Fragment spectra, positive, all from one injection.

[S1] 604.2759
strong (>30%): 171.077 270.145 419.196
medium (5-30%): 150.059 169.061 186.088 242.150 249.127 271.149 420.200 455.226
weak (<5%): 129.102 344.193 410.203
Main product ions: 419.196 C17H31N4O6S+, 270.145 C12H20N3O4+, 171.077 C7H11N2O3+. Likely formula C24H41N7O9S ([M+H]+, ion C24H42N7O9S+). Class: Carboxylic acids and derivatives. It comes off at 76 s.
Chance of each structure for C24H41N7O9S [M+H]+: CSCCC(NC(=O)C(NC(=O)CNC(=O)C1CC(O)CN1C(=O)C(CCC(N)=O)NC(=O)CN)C(C)C)C(=O)O (in silico) 0.19; something else 0.81

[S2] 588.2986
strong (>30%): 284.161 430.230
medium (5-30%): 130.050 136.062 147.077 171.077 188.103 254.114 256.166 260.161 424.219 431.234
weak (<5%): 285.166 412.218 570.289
Likely formula C24H41N7O10 ([M+H]+, ion C24H42N7O10+). Class: Carboxylic acids and derivatives. It comes off at 50 s.

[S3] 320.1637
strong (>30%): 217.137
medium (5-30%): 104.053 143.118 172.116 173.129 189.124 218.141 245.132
Likely formula C13H25N3O4S ([M+H]+, ion C13H26N3O4S+). Class: Carboxylic acids and derivatives. It comes off at 60 s.
Chance of each structure for C13H25N3O4S [M+H]+: Met-Leu-Gly, CSCCC(N)C(=O)NC(CC(C)C)C(=O)NCC(=O)O 0.11; Met-Ile-Gly, CCC(C)C(NC(=O)C(N)CCSC)C(=O)NCC(=O)O 0.08; something else 0.81

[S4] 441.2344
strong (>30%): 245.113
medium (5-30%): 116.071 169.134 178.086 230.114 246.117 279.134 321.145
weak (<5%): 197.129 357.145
Likely formula C20H32N4O7 ([M+H]+, ion C20H33N4O7+). Class: Polypeptides. It comes off at 49 s.
Chance of each structure for C20H32N4O7 [M+H]+: CC(C)C(NC(=O)C1CCCN1)C(=O)N1CCCC1C(=O)NC(CCC(=O)O)C(=O)O (in silico) 0.14; something else 0.86

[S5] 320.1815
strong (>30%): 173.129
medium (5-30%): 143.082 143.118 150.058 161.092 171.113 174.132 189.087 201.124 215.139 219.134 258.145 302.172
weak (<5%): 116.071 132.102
Likely formula C13H25N3O6 ([M+H]+, ion C13H26N3O6+). It comes off at 55 s.

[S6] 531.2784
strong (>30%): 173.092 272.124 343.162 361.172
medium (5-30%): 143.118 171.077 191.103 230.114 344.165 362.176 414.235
Fragment formulas: 361.172 C14H25N4O7+, 343.162 C14H23N4O6+, 173.092 C7H13N2O3+. Likely formula C22H38N6O9 ([M+H]+, ion C22H39N6O9+). It comes off at 75 s.

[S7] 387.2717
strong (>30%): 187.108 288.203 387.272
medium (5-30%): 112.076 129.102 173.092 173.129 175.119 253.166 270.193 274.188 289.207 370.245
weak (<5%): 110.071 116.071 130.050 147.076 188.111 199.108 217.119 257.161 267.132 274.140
Likely formula C17H34N6O4 ([M+H]+, ion C17H35N6O4+). Class: Polypeptides. It comes off at 74 s.

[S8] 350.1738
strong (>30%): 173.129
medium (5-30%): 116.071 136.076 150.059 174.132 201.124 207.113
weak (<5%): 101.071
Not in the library, but it fragments like Leu-met (CSCCC(NC(=O)C(N)CC(C)C)C(=O)O) offset by +87.0320 = +C3H5NO2. That gives C14H27N3O5S ([M+H]+). The formula is firmer than the structure. It comes off at 67 s.

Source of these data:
Organism or sample type: Mitsuaria sp. PDC51
Acquired on: Q Exactive
This injection: material: culture supernatant; extract: methanol-water (1:1); medium: R2A; method: C18 reverse phase, positive mode, Q Exactive; strain: Mitsuaria sp. PDC51
Data set: Populus trees 153 microbial isolates
Accession: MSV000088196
